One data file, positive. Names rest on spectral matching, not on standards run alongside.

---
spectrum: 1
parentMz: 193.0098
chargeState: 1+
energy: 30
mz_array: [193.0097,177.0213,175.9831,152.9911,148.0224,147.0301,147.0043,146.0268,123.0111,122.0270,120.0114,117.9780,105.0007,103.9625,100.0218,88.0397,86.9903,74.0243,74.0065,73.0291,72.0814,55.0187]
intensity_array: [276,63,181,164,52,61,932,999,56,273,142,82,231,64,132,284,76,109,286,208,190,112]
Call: C5H9N2O2S2+; most likely C5H8N2O2S2 as [M+H]+. No structure assigned. Elutes at 10.3 min.
Peaks:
55.0187 C3H3O+ loss of C2H6N2OS2
73.0291 C3H5O2+ loss of C2H4N2S2
74.0065 C2H4NS+ loss of C3H5NO2S
74.0243 C2H4NO2+ loss of C3H5NS2
86.9903 C3H3OS+ loss of C2H6N2OS
88.0397 C3H6NO2+ loss of C2H3NS2
100.0218 C4H6NS+ loss of CH3NO2S
103.9625 C2H2NS2+ loss of C3H7NO2
105.0007 C3H5O2S+ loss of C2H4N2S
117.9780 C3H4NS2+ loss of C2H5NO2
120.0114 C3H6NO2S+ loss of C2H3NS
122.0270 C3H8NO2S+ loss of C2HNS
146.0268 C5H8NO2S+ loss of HNS
147.0043 C4H7N2S2+ loss of CH2O2
175.9831 C5H6NO2S2+ loss of NH3
193.0097 precursor

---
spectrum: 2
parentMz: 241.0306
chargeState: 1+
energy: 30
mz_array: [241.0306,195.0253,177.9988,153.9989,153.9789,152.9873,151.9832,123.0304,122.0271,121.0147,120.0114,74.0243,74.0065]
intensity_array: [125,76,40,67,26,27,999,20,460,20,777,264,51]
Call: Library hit: Cystine; C6H12N2O4S2; [M+H]+; NC(CSSCC(N)C(=O)O)C(=O)O. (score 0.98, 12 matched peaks). Elutes at 10.3 min.
Peaks:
74.0065 C2H4NS+ loss of C4H9NO4S
74.0243 C2H4NO2+ loss of C4H9NO2S2
120.0114 C3H6NO2S+ loss of C3H7NO2S
122.0271 C3H8NO2S+ loss of C3H5NO2S
151.9832 C3H6NO2S2+ loss of C3H7NO2
153.9989 C3H8NO2S2+ loss of C3H5NO2
177.9988 C5H8NO2S2+ loss of CH5NO2
195.0253 C5H11N2O2S2+ loss of CH2O2
241.0306 precursor

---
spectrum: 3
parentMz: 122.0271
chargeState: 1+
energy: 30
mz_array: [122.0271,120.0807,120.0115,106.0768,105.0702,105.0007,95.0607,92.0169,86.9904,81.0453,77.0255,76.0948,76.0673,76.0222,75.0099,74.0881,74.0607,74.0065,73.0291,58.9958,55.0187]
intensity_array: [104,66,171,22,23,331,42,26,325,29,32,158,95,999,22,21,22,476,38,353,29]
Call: Ion formula C3H8NO2S+; adduct and structure open. Class: Carboxylic acids and derivatives. May be an in-source fragment. Elutes at 10.3 min.
Peaks:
58.9958 C2H3S+ loss of CH5NO2
74.0065 C2H4NS+ loss of CH4O2
76.0222 C2H6NS+ loss of CH2O2
86.9904 C3H3OS+ loss of H2O + NH3
105.0007 C3H5O2S+ loss of NH3
122.0271 precursor

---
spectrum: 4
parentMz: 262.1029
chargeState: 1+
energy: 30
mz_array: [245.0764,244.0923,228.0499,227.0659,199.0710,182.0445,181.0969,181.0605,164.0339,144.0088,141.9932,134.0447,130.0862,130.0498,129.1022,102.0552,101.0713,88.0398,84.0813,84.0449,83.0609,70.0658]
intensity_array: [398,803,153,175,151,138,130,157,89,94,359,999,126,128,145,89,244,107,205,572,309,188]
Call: C9H16N3O6+; most likely C9H15N3O6 as [M+H]+. No structure assigned. Elutes at 10.4 min.
Peaks:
70.0658 C4H8N+ loss of C5H8N2O6
83.0609 C4H7N2+ loss of C5H9NO6
84.0449 C4H6NO+ loss of C5H10N2O5
84.0813 C5H10N+ loss of C4H6N2O6
88.0398 C3H6NO2+ loss of C6H10N2O4
101.0713 C4H9N2O+ loss of C5H7NO5
102.0552 C4H8NO2+ loss of C5H8N2O4
129.1022 C6H13N2O+ loss of C3H3NO5
130.0498 C5H8NO3+ loss of C4H8N2O3
130.0862 C6H12NO2+ loss of C3H4N2O4
134.0447 C4H8NO4+ loss of C5H8N2O2
164.0339 C8H6NO3+ loss of CH10N2O3
181.0605 C8H9N2O3+ loss of CH7NO3
182.0445 C8H8NO4+ loss of CH8N2O2
199.0710 C8H11N2O4+ loss of CH5NO2
227.0659 C9H11N2O5+ loss of H2O + NH3
244.0923 C9H14N3O5+ loss of H2O
245.0764 C9H13N2O6+ loss of NH3
Candidates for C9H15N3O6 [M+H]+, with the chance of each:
Gln-Asp, NC(=O)CCC(N)C(=O)NC(CC(=O)O)C(=O)O: 0.51
aspartylglutamine, NC(=O)CCC(NC(=O)C(N)CC(=O)O)C(=O)O: 0.04
glu-asn, NC(=O)CC(NC(=O)C(N)CCC(=O)O)C(=O)O: 0.03
other: 0.42

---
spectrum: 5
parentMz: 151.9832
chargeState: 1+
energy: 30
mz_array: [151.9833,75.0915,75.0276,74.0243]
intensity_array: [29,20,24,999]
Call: Ion formula C3H6NO2S2+; adduct and structure open. May be an in-source fragment. Elutes at 10.4 min.
Peaks:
74.0243 C2H4NO2+ loss of CH2S2
151.9833 precursor

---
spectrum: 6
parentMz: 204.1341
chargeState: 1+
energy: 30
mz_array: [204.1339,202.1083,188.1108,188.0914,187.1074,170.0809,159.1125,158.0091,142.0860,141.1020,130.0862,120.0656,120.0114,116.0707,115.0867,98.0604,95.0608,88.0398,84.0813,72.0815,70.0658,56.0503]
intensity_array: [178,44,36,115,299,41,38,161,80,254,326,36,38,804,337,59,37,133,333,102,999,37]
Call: C8H18N3O3+; most likely C8H17N3O3 as [M+H]+. No structure assigned. Elutes at 10.4 min.
Peaks:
70.0658 C4H8N+ loss of C4H10N2O3
72.0815 C4H10N+ loss of C4H8N2O3
84.0813 C5H10N+ loss of C3H8N2O3
88.0398 C3H6NO2+ loss of C5H12N2O
98.0604 C5H8NO+ loss of C3H10N2O2
115.0867 C5H11N2O+ loss of C3H7NO2
116.0707 C5H10NO2+ loss of C3H8N2O
130.0862 C6H12NO2+ loss of C2H6N2O
141.1020 C7H13N2O+ loss of CH5NO2
142.0860 C7H12NO2+ loss of CH6N2O
187.1074 C8H15N2O3+ loss of NH3
204.1339 precursor
Candidates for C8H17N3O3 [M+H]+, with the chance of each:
2-amino-5-[[(2S)-2-aminopropanoyl]amino]pentanoic acid, CC(N)C(=O)NCCCC(N)C(=O)O: 0.06
5-amino-2-[[(2S)-2-aminopropanoyl]amino]pentanoic acid, CC(N)C(=O)NC(CCCN)C(=O)O: 0.05
5-amino-2-(3-aminopropanoylamino)pentanoic acid, NCCCC(NC(=O)CCN)C(=O)O: 0.04
2-amino-5-(3-aminopropanoylamino)pentanoic acid, NCCC(=O)NCCCC(N)C(=O)O: 0.04
other: 0.81

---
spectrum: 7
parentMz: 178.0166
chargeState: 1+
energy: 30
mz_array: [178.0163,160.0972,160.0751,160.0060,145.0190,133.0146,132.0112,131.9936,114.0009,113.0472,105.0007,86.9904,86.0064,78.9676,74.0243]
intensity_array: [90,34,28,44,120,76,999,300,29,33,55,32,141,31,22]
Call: C5H8NO4S+; most likely C5H7NO4S as [M+H]+. No structure assigned. Elutes at 10.5 min.
Peaks:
86.0064 C3H4NS+ loss of C2H4O4
105.0007 C3H5O2S+ loss of C2H3NO2
132.0112 C4H6NO2S+ loss of CH2O2
160.0060 C5H6NO3S+ loss of H2O
178.0163 precursor
Candidates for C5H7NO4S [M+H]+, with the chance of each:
Tidiacic, O=C(O)C1CSC(C(=O)O)N1: 0.38
other: 0.62

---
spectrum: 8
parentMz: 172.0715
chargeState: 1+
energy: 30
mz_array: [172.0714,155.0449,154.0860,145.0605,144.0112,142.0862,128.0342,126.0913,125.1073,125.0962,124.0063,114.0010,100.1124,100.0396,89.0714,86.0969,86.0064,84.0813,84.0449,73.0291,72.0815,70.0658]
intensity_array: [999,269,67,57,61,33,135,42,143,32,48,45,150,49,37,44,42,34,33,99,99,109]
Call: Ion formula C6H10N3O3+; adduct and structure open. Elutes at 10.5 min.
Peaks:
70.0658 C4H8N+ loss of C2H2N2O3
72.0815 C4H10N+ loss of C2N2O3
73.0291 C3H5O2+ loss of C3H5N3O
84.0449 C4H6NO+ loss of C2H4N2O2
84.0813 C5H10N+ loss of CN2O3
89.0714 C3H9N2O+ loss of C3HNO2
100.0396 C4H6NO2+ loss of C2H4N2O
128.0342 C5H6NO3+ loss of CH4N2
145.0605 C5H9N2O3+ loss of HCN
155.0449 C6H7N2O3+ loss of NH3
172.0714 precursor
Candidates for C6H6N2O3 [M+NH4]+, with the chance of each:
Acipimox, Cc1cnc(C(=O)O)c[n+]1[O-]: 0.25
other: 0.75

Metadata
Organism or sample type: Mus musculus gut microbiota
Mass spectrometer: Thermo Q Exactive Orbitrap
Study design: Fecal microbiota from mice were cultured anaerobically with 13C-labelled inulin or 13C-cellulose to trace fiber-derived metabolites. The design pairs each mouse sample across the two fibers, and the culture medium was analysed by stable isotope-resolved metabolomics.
Sample: material: culture medium of fecal microbiota; time: 24 h; method: HILIC positive mode; dose: 4 g/L; treatment: 13C-inulin
Project: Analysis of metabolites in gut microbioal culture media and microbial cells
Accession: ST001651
